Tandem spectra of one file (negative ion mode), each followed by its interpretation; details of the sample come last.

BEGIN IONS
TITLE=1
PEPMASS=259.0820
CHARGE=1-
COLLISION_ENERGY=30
59.014 84 C2H3O2-
72.949 20
87.008 100 C3H3O3-
99.045 25 C5H7O2-
121.029 36 C7H5O2-
177.188 20
END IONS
Composition C11H15O7-; not identified further. Eluted at 19.3 min.

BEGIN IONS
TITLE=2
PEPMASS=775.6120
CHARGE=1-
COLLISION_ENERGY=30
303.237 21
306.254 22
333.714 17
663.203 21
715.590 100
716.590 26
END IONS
Unassigned. Eluted at 19.3 min.

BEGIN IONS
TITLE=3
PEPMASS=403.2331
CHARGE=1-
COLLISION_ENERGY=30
59.014 100 C2H3O2-
61.043 23
87.009 35 C3H3O3-
224.973 27
END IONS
Composition C20H35O8-; not identified further. Eluted at 19.3 min.

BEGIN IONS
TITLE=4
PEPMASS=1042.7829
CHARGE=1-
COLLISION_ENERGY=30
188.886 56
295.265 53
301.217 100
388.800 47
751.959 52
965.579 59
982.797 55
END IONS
No confident match or formula. Eluted at 19.3 min.

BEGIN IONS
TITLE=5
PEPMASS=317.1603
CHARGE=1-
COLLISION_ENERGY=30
57.035 27 C3H5O-
59.014 100 C2H3O2-
87.009 35 C3H3O3-
99.045 47 C5H7O2-
124.904 15
143.072 18 C7H11O3-
235.973 23
317.160 38 C15H25O7- precursor
END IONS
Composition C15H25O7-; not identified further. Eluted at 19.3 min.

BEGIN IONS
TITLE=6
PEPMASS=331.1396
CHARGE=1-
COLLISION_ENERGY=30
52.018 9
59.014 100 C2H3O2-
111.891 10
142.053 9
206.256 10
271.119 20 C13H19O6- (C2H4O2 lost)
END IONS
Composition C15H23O8-; not identified further. Eluted at 19.3 min.

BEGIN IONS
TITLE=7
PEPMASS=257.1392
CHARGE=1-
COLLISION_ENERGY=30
87.009 56 C3H3O3-
97.066 43 C6H9O-
153.092 39 C9H13O2-
198.838 31
257.140 100 C13H21O5- precursor
END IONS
Composition C13H21O5-; not identified further. Eluted at 19.3 min.

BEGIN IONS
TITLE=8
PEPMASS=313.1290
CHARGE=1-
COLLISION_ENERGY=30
59.014 100 C2H3O2-
87.009 25 C3H3O3-
91.022 64
END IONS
Composition C15H21O7-; not identified further. This ion alone may not settle the call. Eluted at 19.4 min.

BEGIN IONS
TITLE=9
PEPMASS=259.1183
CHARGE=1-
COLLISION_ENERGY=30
59.014 73 C2H3O2-
87.009 64 C3H3O3-
126.068 17
129.845 18
143.073 18
259.119 100 C12H19O6- precursor
END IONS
Composition C12H19O6-; not identified further. Eluted at 19.4 min.

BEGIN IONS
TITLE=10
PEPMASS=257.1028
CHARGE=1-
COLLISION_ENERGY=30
57.035 51 C3H5O-
87.009 70 C3H3O3-
97.067 52 C6H9O-
153.092 53 C9H13O2-
257.104 100 C12H17O6- precursor
END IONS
Composition C12H17O6-; not identified further. Eluted at 19.4 min.

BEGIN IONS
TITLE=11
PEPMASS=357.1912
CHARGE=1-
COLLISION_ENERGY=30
59.014 100 C2H3O2-
59.085 25
64.078 25
87.009 42 C3H3O3-
97.066 27 C6H9O-
112.067 26
143.072 30 C7H11O3-
246.892 28
297.245 27
357.192 46 C18H29O7- precursor
END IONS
Composition C18H29O7-; not identified further. Eluted at 19.4 min.

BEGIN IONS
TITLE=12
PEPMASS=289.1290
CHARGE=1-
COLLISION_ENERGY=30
59.014 100 C2H3O2-
60.017 10
123.070 4
186.962 5
204.974 10
228.975 13
END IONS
Composition C13H21O7-; not identified further. This ion alone may not settle the call. Eluted at 19.4 min.

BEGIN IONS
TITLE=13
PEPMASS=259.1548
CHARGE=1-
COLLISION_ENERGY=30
59.014 69 C2H3O2-
72.023 21
87.008 100 C3H3O3-
105.047 19
121.030 35 C7H5O2-
140.829 21
231.151 23
236.803 20
259.151 28
END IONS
Composition C13H23O5-; not identified further. Eluted at 19.4 min.

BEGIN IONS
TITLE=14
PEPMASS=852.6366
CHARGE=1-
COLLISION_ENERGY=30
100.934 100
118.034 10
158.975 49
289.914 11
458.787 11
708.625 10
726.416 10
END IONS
No annotation. Eluted at 19.4 min.

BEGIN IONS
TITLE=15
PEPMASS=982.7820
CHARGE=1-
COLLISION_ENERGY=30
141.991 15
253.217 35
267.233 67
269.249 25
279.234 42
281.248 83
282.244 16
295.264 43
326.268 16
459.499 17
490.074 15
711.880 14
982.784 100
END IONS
Not annotated. Eluted at 19.4 min.

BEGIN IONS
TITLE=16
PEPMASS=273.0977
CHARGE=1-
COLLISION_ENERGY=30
59.014 100 C2H3O2-
87.009 63 C3H3O3-
169.088 36
178.002 28
191.188 28
213.077 91 C10H13O5- (C2H4O2 lost)
262.870 30
273.098 73 C12H17O7- precursor
END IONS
Composition C12H17O7-; not identified further. Eluted at 19.4 min.

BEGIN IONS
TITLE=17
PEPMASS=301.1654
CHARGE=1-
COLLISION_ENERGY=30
59.014 100 C2H3O2-
87.008 27 C3H3O3-
99.045 22 C5H7O2-
121.030 69 C7H5O2-
157.899 20
301.166 26 C15H25O6- precursor
END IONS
Composition C15H25O6-; not identified further. Eluted at 19.4 min.

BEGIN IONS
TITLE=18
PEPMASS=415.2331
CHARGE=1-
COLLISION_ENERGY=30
59.014 100 C2H3O2-
63.889 27
80.067 23
113.061 31 C6H9O2-
415.234 26 C21H35O8- precursor
END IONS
Composition C21H35O8-; not identified further. Eluted at 19.4 min.

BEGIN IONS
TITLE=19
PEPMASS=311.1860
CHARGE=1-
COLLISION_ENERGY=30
59.014 44 C2H3O2-
191.782 37
223.207 100 C15H27O- (C2O4 lost)
229.000 35
END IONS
Composition C17H27O5-; not identified further. Eluted at 19.4 min.

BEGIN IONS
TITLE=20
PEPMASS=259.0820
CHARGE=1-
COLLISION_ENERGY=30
57.035 21 C3H5O-
59.014 60 C2H3O2-
87.009 100 C3H3O3-
99.045 26 C5H7O2-
121.030 28 C7H5O2-
143.072 26 C7H11O3-
END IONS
Composition C11H15O7-; not identified further. Eluted at 19.4 min.

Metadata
Organism: Caenorhabditis elegans
Acquired on: Thermo Orbitrap ID-X Tribrid
Medium: NGM plates with OP50, 51 mM NaCl
Time: day 1 adult
Material: whole worms (day 1 adults)
Method: negative mode lipidomics, C18
Genotype: osm-8(dr170) mutant
Sample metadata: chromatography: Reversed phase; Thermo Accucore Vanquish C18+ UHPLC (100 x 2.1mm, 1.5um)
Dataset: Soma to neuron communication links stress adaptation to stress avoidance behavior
